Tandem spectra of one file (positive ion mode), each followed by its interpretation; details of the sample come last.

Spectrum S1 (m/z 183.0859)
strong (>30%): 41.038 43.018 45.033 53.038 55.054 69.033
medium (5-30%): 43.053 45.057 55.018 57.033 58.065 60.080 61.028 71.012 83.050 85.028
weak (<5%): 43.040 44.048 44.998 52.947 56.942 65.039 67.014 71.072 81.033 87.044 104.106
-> Level 3: C6H14O6 | [M+H]+ | Mannitol or isomer | OCC(O)C(O)C(O)C(O)CO. RT = 1.6 min.
Assigned peaks: 41.038 C3H5+ | 43.018 C2H3O+ | 44.998 CHO2+ | 45.033 C2H5O+ | 53.038 C4H5+ | 55.018 C3H3O+ | 55.054 C4H7+ | 57.033 C3H5O+ | 61.028 C2H5O2+ | 69.033 C4H5O+ | 81.033 C5H5O+ | 83.050 C5H7O+ | 85.028 C4H5O2+ | 87.044 C4H7O2+

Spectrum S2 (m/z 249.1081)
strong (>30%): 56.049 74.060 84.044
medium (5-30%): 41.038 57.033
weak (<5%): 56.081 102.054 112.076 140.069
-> Ion C9H17N2O6+, likely [M+H]+ of C9H16N2O6; structure open. Class: Carboxylic acids and derivatives. RT = 1.6 min.
Assigned peaks: 41.038 C3H5+ | 56.049 C3H6N+ | 57.033 C3H5O+ | 74.060 C3H8NO+ | 84.044 C4H6NO+
Structure candidates for C9H16N2O6 [M+H]+, most likely first: gamma-glutamylthreonine, CC(O)C(NC(=O)CCC(N)C(=O)O)C(=O)O (10%) | Glu-Thr, CC(O)C(NC(=O)C(N)CCC(=O)O)C(=O)O (8%) | not listed (82%)

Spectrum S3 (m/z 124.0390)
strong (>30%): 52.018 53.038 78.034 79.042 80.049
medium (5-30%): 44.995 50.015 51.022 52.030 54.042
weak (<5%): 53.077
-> Putatively nicotinic acid (C6H5NO2, [M+H]+): n1cccc(C(=O)O)c1 Regioisomers cannot be ruled out by MS2. RT = 1.8 min.
Assigned peaks: 50.015 C4H2+• | 51.022 C4H3+ | 52.018 C3H2N+ | 53.038 C4H5+ | 78.034 C5H4N+ | 79.042 C5H5N+• | 80.049 C5H6N+

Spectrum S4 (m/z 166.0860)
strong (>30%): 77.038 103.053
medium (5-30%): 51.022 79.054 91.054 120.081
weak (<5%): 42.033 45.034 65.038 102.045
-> [M+H]+ of Phenylalanine (C9H11NO2); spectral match. NC(Cc1ccccc1)C(=O)O. RT = 1.7 min.
Assigned peaks: 42.033 C2H4N+ | 51.022 C4H3+ | 65.038 C5H5+ | 77.038 C6H5+ phenyl | 79.054 C6H7+ | 91.054 C7H7+ benzyl/tropylium | 103.053 C8H7+ | 120.081 C8H10N+ phenylalanine immonium

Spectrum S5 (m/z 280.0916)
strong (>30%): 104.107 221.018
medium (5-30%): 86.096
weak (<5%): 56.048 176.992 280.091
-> [M+Na]+, C8H20NO6P, C[N+](C)(C)CCOP(=O)([O-])OCC(O)CO, Glycero-3-phosphocholine [level 2]. RT = 1.5 min.
Assigned peaks: 86.096 C5H12N+ | 104.107 C5H14NO+ choline | 176.992 C3H7NaO5P+ | 221.018 C5H11NaO6P+ | 280.091 C8H20NNaO6P+ (precursor)

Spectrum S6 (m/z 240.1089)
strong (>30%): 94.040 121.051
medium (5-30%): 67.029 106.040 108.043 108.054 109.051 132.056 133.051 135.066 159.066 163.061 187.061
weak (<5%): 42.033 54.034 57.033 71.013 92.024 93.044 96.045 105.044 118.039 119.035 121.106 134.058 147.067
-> Ion C9H14N5O3+, likely [M+H]+ of C9H13N5O3; structure open. RT = 1.6 min.
Assigned peaks: 57.033 C3H5O+ | 67.029 C3H3N2+ | 94.040 C4H4N3+ | 105.044 C6H5N2+ | 106.040 C5H4N3+ | 108.043 C6H6NO+ | 109.051 C4H5N4+ | 118.039 C6H4N3+ | 119.035 C5H3N4+ | 121.051 C5H5N4+ | 132.056 C7H6N3+ | 133.051 C6H5N4+ | 135.066 C6H7N4+ | 159.066 C8H7N4+ | 163.061 C7H7N4O+ | 187.061 C9H7N4O+

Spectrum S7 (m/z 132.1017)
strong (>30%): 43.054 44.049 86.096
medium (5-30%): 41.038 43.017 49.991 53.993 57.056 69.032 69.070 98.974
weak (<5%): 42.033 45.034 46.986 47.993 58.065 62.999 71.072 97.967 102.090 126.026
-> Tentative: Isoleucine (C6H13NO2, [M+H]+), CCC(C)C(N)C(=O)O, or a close isomer. RT = 1.7 min.
Assigned peaks: 41.038 C3H5+ | 44.049 C2H6N+ | 45.034 C2H5O+ | 58.065 C3H8N+ | 69.070 C5H9+ | 86.096 C5H12N+

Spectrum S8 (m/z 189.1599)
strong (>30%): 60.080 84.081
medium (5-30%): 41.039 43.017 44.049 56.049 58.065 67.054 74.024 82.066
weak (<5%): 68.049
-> C9H20N2O2, seen as [M+H]+. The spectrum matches Nepsilon,nepsilon,nepsilon-trimethyllysine, C[N+](C)(C)CCCCC(N)C(=O)[O-] (MSI level 2). RT = 1.4 min.
Assigned peaks: 41.039 C3H5+ | 44.049 C2H6N+ | 56.049 C3H6N+ | 58.065 C3H8N+ dimethyliminium | 60.080 C3H10N+ protonated trimethylamine | 67.054 C5H7+ | 74.024 C2H4NO2+ | 82.066 C5H8N+ | 84.081 C5H10N+

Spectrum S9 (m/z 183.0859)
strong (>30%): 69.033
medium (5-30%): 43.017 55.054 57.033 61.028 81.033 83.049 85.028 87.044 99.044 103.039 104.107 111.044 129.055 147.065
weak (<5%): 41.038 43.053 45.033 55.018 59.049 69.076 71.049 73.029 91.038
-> C6H14O6, [M+H]+: Mannitol or an isomer (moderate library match). OCC(O)C(O)C(O)C(O)CO. RT = 1.6 min.
Assigned peaks: 55.018 C3H3O+ | 55.054 C4H7+ | 57.033 C3H5O+ | 59.049 C3H7O+ | 61.028 C2H5O2+ | 69.033 C4H5O+ | 71.049 C4H7O+ | 73.029 C3H5O2+ | 81.033 C5H5O+ | 83.049 C5H7O+ | 85.028 C4H5O2+ | 87.044 C4H7O2+ | 91.038 C3H7O3+ | 99.044 C5H7O2+ | 103.039 C4H7O3+ | 111.044 C6H7O2+ | 129.055 C6H9O3+ | 147.065 C6H11O4+

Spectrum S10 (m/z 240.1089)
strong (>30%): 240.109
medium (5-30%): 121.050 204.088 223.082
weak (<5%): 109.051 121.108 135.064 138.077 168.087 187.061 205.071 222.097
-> Ion C9H14N5O3+, likely [M+H]+ of C9H13N5O3; structure open. RT = 1.6 min.
Assigned peaks: 121.050 C5H5N4+ | 138.077 C5H8N5+ | 187.061 C9H7N4O+ | 204.088 C9H10N5O+ | 205.071 C9H9N4O2+ | 223.082 C9H11N4O3+ | 240.109 C9H14N5O3+ (precursor)

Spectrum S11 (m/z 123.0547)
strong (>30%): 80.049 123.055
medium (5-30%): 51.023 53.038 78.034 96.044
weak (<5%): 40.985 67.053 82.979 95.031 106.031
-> C6H6N2O, seen as [M+H]+. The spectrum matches Nicotinamide, N=C(O)c1cccnc1 (MSI level 2). Regioisomers cannot be ruled out by MS2. RT = 1.8 min.
Assigned peaks: 53.038 C4H5+ | 78.034 C5H4N+ | 80.049 C5H6N+ | 96.044 C5H6NO+ | 123.055 C6H7N2O+ (precursor)

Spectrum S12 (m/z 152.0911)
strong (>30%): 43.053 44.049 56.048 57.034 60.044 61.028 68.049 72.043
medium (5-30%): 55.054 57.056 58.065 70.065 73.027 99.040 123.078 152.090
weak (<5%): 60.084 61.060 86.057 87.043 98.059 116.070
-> Ion C5H14NO4+, likely [M+H]+ of C5H13NO4; structure open. RT = 1.5 min.
Assigned peaks: 44.049 C2H6N+ | 55.054 C4H7+ | 57.034 C3H5O+ | 58.065 C3H8N+ | 60.044 C2H6NO+ | 61.028 C2H5O2+ | 68.049 C4H6N+ | 70.065 C4H8N+ | 72.043 C3H6NO+ | 152.090 C5H14NO4+ (precursor)
Structure candidates for C5H13NO4 [M+H]+, most likely first: 4-aminopentane-1,2,3,5-tetrol, NC(CO)C(O)C(O)CO (35%) | 1-amino-1-deoxy-d-arabinitol, NCC(O)C(O)C(O)CO (18%) | 3-aminopentane-1,2,4,5-tetrol, NC(C(O)CO)C(O)CO (4%) | not listed (43%)

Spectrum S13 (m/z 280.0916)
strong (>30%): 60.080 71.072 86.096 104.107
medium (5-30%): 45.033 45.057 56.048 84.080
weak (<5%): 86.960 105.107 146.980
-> Formula C8H20NO6P, ion [M+Na]+. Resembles Glycero-3-phosphocholine (C[N+](C)(C)CCOP(=O)([O-])OCC(O)CO) but not peak for peak; possibly an isomer. RT = 1.5 min.
Assigned peaks: 56.048 C3H6N+ | 60.080 C3H10N+ | 86.096 C5H12N+ | 104.107 C5H14NO+

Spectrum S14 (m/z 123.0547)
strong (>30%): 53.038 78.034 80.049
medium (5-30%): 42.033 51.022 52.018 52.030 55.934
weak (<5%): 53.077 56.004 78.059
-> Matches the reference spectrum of Nicotinamide. Formula C6H6N2O, ion [M+H]+, structure N=C(O)c1cccnc1. RT = 1.8 min.
Assigned peaks: 51.022 C4H3+ | 52.018 C3H2N+ | 53.038 C4H5+ | 78.034 C5H4N+ | 80.049 C5H6N+

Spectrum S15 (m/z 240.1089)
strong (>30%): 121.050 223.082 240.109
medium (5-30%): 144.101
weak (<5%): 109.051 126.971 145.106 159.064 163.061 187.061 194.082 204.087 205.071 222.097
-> Ion C9H14N5O3+, likely [M+H]+ of C9H13N5O3; structure open. Class: Imidazopyrimidines. RT = 1.6 min.
Assigned peaks: 121.050 C5H5N4+ | 144.101 C7H14NO2+ | 163.061 C7H7N4O+ | 187.061 C9H7N4O+ | 204.087 C9H10N5O+ | 205.071 C9H9N4O2+ | 222.097 C9H12N5O2+ | 223.082 C9H11N4O3+ | 240.109 C9H14N5O3+ (precursor)

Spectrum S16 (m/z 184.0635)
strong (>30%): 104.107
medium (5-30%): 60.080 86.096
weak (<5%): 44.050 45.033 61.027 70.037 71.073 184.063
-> Ion formula C5H14NO4S+; adduct and structure open. Class: Organic sulfuric acids and derivatives. RT = 1.7 min.
Assigned peaks: 45.033 C2H5O+ | 60.080 C3H10N+ | 86.096 C5H12N+ | 104.107 C5H14NO+ | 184.063 C5H14NO4S+ (precursor)

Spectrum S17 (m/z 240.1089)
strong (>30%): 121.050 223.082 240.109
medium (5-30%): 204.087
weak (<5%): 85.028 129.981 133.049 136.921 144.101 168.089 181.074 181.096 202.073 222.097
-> Ion C9H14N5O3+, likely [M+H]+ of C9H13N5O3; structure open. RT = 1.7 min.
Assigned peaks: 85.028 C4H5O2+ | 121.050 C5H5N4+ | 204.087 C9H10N5O+ | 223.082 C9H11N4O3+ | 240.109 C9H14N5O3+ (precursor)

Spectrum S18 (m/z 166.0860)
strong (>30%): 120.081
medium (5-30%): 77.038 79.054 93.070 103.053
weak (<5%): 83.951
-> Neutral formula C9H11NO2 ([M+H]+); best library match Phenylalanine, SMILES NC(Cc1ccccc1)C(=O)O. RT = 1.7 min.
Assigned peaks: 77.038 C6H5+ phenyl | 79.054 C6H7+ | 93.070 C7H9+ | 103.053 C8H7+ | 120.081 C8H10N+ phenylalanine immonium

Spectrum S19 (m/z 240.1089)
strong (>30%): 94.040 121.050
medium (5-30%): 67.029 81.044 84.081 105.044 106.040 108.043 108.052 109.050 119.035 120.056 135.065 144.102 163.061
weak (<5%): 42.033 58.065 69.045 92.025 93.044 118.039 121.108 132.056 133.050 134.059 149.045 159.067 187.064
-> Ion C9H14N5O3+, likely [M+H]+ of C9H13N5O3; structure open. RT = 1.6 min.
Assigned peaks: 67.029 C3H3N2+ | 81.044 C4H5N2+ | 84.081 C5H10N+ | 94.040 C4H4N3+ | 105.044 C6H5N2+ | 106.040 C5H4N3+ | 108.043 C4H4N4+• | 109.050 C4H5N4+ | 119.035 C5H3N4+ | 120.056 C6H6N3+ | 121.050 C5H5N4+ | 132.056 C7H6N3+ | 144.102 C7H14NO2+ | 163.061 C7H7N4O+

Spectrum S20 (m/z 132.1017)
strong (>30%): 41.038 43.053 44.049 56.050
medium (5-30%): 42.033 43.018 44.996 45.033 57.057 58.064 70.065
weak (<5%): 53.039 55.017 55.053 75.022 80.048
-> Ion C6H14NO2+, likely [M+H]+ of C6H13NO2; structure open. RT = 1.6 min.
Assigned peaks: 41.038 C3H5+ | 42.033 C2H4N+ | 43.018 C2H3O+ | 43.053 C3H7+ | 44.049 C2H6N+ | 44.996 CHO2+ | 45.033 C2H5O+ | 56.050 C3H6N+ | 58.064 C3H8N+ | 70.065 C4H8N+
Structure candidates for C6H13NO2 [M+H]+, most likely first: Leucine, CC(C)CC(N)C(=O)O (40%) | Isoleucine, CCC(C)C(N)C(=O)O (20%) | not listed (40%)

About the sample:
Species: Aspergillus section Flavi
MS platform: Agilent Quadrupole Time-of-Flight LC/MS
This injection: time: 7 days; extract: isopropanol:ethyl acetate (1:3) with 1% formic acid; medium: Czapek yeast agar (CYA); material: agar culture plugs
Title: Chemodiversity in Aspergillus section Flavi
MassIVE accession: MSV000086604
